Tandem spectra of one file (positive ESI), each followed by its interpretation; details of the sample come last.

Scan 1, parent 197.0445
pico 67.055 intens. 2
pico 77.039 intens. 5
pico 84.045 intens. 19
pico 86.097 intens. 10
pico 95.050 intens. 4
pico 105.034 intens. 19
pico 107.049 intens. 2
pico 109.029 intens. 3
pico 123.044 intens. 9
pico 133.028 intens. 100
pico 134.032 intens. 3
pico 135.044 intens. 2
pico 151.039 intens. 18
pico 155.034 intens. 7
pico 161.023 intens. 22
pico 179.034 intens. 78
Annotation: Best formula C9H8O5 as [M+H]+; not identified further. Collision energy 27.5.
Fragment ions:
179.034 C9H7O4+
161.023 C9H5O3+
155.034 C7H7O4+
151.039 C8H7O3+
133.028 C8H5O2+
123.044 C7H7O2+
105.034 C7H5O+
95.050 C6H7O+
77.039 C6H5+

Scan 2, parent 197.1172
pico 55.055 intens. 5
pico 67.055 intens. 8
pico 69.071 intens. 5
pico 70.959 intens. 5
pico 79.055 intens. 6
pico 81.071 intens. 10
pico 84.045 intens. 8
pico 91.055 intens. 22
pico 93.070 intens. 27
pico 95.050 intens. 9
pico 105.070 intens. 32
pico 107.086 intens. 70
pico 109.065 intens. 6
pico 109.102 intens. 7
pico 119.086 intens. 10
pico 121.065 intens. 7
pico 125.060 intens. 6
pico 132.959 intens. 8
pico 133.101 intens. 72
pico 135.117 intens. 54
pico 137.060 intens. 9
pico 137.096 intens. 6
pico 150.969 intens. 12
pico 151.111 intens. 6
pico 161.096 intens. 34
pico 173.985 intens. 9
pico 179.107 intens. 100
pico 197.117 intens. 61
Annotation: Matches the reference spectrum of Loliolide. Formula C11H16O3, ion [M+H]+, structure CC1(C)CC(O)CC2(C)OC(=O)C=C12. Collision energy 27.5.
Fragment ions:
197.117 C11H17O3+ (precursor)
179.107 C11H15O2+
161.096 C11H13O+
137.096 C9H13O+
137.060 C8H9O2+
135.117 C10H15+
133.101 C10H13+
121.065 C8H9O+
119.086 C9H11+
109.102 C8H13+
109.065 C7H9O+
107.086 C8H11+
105.070 C8H9+
95.050 C6H7O+
93.070 C7H9+
91.055 C7H7+
81.071 C6H9+
79.055 C6H7+

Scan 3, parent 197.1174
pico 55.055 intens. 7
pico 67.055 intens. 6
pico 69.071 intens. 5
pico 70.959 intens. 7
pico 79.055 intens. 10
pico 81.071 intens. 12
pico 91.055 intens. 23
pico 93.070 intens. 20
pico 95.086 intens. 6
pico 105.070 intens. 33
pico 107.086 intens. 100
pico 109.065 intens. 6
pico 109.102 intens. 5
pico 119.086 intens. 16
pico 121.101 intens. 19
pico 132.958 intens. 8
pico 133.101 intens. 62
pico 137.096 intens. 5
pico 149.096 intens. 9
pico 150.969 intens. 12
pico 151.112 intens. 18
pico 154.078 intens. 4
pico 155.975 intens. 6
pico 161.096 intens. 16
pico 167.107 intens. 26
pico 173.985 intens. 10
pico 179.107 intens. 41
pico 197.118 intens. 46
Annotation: Formula C11H16O3, ion [M+H]+. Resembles Loliolide (CC1(C)CC(O)CC2(C)OC(=O)C=C12) but not peak for peak; possibly an isomer. Class: Organoheterocyclic compounds / Benzofurans. Collision energy 27.5.
Fragment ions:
197.118 C11H17O3+ (precursor)
179.107 C11H15O2+
161.096 C11H13O+
151.112 C10H15O+
137.096 C9H13O+
133.101 C10H13+
119.086 C9H11+
109.102 C8H13+
109.065 C7H9O+
107.086 C8H11+
105.070 C8H9+
95.086 C7H11+
93.070 C7H9+
91.055 C7H7+
81.071 C6H9+
79.055 C6H7+

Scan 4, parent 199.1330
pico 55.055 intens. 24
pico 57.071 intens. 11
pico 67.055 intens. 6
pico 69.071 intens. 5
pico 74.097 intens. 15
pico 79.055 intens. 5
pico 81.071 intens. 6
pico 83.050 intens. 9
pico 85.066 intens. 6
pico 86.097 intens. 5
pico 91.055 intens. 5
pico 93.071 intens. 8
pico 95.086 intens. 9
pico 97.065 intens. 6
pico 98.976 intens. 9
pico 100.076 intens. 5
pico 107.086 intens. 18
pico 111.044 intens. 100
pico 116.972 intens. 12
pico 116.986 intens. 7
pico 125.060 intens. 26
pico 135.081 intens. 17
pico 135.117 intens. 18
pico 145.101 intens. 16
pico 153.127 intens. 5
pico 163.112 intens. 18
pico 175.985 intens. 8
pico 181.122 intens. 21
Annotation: The ion is C11H19O3+. Collision energy 27.5.
Fragment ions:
181.122 C11H17O2+
163.112 C11H15O+
153.127 C10H17O+
145.101 C11H13+
135.117 C10H15+
135.081 C9H11O+
125.060 C7H9O2+
111.044 C6H7O2+
107.086 C8H11+
97.065 C6H9O+
95.086 C7H11+
93.071 C7H9+
91.055 C7H7+
85.066 C5H9O+
83.050 C5H7O+
81.071 C6H9+
79.055 C6H7+
69.071 C5H9+
67.055 C5H7+
57.071 C4H9+
55.055 C4H7+

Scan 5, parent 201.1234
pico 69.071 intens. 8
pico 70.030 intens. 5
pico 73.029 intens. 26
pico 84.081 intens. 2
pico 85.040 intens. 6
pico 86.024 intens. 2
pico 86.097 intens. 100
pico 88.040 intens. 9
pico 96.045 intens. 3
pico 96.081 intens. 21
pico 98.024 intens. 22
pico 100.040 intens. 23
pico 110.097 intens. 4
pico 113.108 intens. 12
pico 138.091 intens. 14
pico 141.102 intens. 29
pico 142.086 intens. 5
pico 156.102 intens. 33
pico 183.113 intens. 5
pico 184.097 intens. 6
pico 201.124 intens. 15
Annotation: The ion is C9H17N2O3+. Collision energy 27.5.
Chance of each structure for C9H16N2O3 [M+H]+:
CC(C)CC1N=C(O)C(CO)N=C1O: 0.18
none of these: 0.82
Fragment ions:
201.124 C9H17N2O3+ (precursor)
184.097 C9H14NO3+
183.113 C9H15N2O2+
156.102 C8H14NO2+
142.086 C7H12NO2+
141.102 C7H13N2O+
138.091 C8H12NO+
113.108 C6H13N2+
100.040 C4H6NO2+
98.024 C4H4NO2+
96.081 C6H10N+
88.040 C3H6NO2+
86.097 C5H12N+
85.040 C3H5N2O+
73.029 C3H5O2+
70.030 C3H4NO+
69.071 C5H9+

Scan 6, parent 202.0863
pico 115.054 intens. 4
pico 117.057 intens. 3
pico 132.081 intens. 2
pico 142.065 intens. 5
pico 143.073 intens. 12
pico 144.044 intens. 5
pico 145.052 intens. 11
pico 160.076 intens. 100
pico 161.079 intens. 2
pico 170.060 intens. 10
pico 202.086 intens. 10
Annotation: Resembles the [M+H-H2O]+ spectrum of Indolelactic acid (O=C(O)C(O)Cc1c[nH]c2ccccc12, m/z 188.0706); the precursor differs by +CH2. Ion formula C12H12NO2+. Treat the relationship as a lead only. Collision energy 27.5.
Fragment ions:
202.086 C12H12NO2+ (precursor)
170.060 C11H8NO+
160.076 C10H10NO+
144.044 C9H6NO+
143.073 C10H9N+•
142.065 C10H8N+
132.081 C9H10N+
115.054 C9H7+

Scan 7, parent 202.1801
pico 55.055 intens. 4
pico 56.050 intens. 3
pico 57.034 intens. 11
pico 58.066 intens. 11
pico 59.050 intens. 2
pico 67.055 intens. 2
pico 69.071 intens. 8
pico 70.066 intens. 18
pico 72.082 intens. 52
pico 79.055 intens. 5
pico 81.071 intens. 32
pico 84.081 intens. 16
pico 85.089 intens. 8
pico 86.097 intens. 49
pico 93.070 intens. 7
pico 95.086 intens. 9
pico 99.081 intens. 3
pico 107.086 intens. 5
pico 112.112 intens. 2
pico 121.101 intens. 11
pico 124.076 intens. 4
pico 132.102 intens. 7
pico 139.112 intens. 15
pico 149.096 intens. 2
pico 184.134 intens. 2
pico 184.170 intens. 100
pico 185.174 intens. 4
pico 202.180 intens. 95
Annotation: The ion is C11H24NO2+. Collision energy 27.5.
Fragment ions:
202.180 C11H24NO2+ (precursor)
184.170 C11H22NO+
139.112 C9H15O+
121.101 C9H13+
107.086 C8H11+
95.086 C7H11+
93.070 C7H9+
81.071 C6H9+
79.055 C6H7+
69.071 C5H9+
57.034 C3H5O+

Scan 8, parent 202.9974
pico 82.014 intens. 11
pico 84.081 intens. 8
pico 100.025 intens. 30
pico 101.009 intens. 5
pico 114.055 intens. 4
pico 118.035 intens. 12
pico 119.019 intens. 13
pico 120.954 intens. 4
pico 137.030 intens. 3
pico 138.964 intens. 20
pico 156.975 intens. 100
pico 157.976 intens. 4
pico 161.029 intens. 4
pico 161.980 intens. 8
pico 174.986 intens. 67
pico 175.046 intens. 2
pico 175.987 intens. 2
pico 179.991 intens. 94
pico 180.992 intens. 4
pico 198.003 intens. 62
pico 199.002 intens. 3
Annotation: No confident match or formula. Collision energy 27.5.

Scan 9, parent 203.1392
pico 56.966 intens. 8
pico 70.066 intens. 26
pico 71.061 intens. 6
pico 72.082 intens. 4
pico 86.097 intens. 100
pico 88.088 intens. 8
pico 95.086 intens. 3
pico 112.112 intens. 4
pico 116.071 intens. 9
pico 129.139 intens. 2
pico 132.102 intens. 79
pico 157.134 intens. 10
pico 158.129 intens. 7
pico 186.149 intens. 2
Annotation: Ion C9H19N2O3+, likely [M+H]+ of C9H18N2O3; structure open. Likely class: Carboxylic acids and derivatives. Collision energy 27.5.
Chance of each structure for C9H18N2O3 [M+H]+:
Ala-Ile, CCC(C)C(NC(=O)C(C)N)C(=O)O: 0.13
Ala-Leu, CC(C)CC(NC(=O)C(C)N)C(=O)O: 0.04
none of these: 0.83
Fragment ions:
157.134 C8H17N2O+
132.102 C6H14NO2+
116.071 C5H10NO2+
86.097 C5H12N+
71.061 C3H7N2+
70.066 C4H8N+

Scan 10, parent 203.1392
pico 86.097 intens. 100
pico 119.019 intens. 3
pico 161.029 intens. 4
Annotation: Ion C9H19N2O3+, likely [M+H]+ of C9H18N2O3; structure open. Likely class: Carboxylic acids and derivatives. Collision energy 27.5.
Chance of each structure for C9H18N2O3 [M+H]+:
Ala-Ile, CCC(C)C(NC(=O)C(C)N)C(=O)O: 0.24
Ala-Leu, CC(C)CC(NC(=O)C(C)N)C(=O)O: 0.04
none of these: 0.72
Fragment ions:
86.097 C5H12N+

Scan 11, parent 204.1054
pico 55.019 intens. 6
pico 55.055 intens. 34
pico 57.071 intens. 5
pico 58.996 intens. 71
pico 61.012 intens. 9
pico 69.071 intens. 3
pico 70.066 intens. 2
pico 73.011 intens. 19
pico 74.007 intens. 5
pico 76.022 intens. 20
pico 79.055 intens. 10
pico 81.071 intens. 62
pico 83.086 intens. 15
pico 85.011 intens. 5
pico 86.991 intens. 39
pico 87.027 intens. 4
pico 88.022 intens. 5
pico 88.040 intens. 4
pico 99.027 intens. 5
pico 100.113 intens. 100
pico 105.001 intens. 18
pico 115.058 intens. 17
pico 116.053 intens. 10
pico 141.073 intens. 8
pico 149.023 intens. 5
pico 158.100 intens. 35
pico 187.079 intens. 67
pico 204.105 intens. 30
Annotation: Ion C9H18NO2S+, likely [M+H]+ of C9H17NO2S; structure open. Likely class: Carboxylic acids and derivatives. Collision energy 27.5.
Chance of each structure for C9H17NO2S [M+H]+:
2-pentyl-1,3-thiazolidine-4-carboxylic acid, CCCCCC1NC(C(=O)O)CS1: 0.27
2-pentan-2-yl-1,3-thiazolidine-4-carboxylic acid, CCCC(C)C1NC(C(=O)O)CS1: 0.12
CC(C)CCC1NC(C(=O)O)CS1 (in silico): 0.04
CCC(C)CC1NC(C(=O)O)CS1 (in silico): 0.03
none of these: 0.54
Fragment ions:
204.105 C9H18NO2S+ (precursor)
187.079 C9H15O2S+
158.100 C8H16NS+
141.073 C8H13S+
116.053 C5H10NS+
115.058 C6H11S+
105.001 C3H5O2S+
100.113 C6H14N+
99.027 C5H7S+
88.040 C3H6NO2+
88.022 C3H6NS+
86.991 C3H3OS+
85.011 C4H5S+
83.086 C6H11+
81.071 C6H9+
79.055 C6H7+
76.022 C2H6NS+
74.007 C2H4NS+
73.011 C3H5S+
61.012 C2H5S+
58.996 C2H3S+
57.071 C4H9+
55.055 C4H7+
55.019 C3H3O+

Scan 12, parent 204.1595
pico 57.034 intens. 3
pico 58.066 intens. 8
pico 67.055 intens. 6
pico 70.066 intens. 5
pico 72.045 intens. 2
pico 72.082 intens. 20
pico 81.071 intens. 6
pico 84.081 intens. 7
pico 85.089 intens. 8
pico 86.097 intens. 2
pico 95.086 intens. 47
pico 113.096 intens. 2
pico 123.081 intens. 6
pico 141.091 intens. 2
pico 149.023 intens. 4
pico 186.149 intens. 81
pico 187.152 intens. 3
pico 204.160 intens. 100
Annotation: The ion is C10H22NO3+. Collision energy 27.5.
Fragment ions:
204.160 C10H22NO3+ (precursor)
186.149 C10H20NO2+
123.081 C8H11O+
95.086 C7H11+
84.081 C5H10N+
81.071 C6H9+
72.082 C4H10N+
70.066 C4H8N+
67.055 C5H7+
58.066 C3H8N+
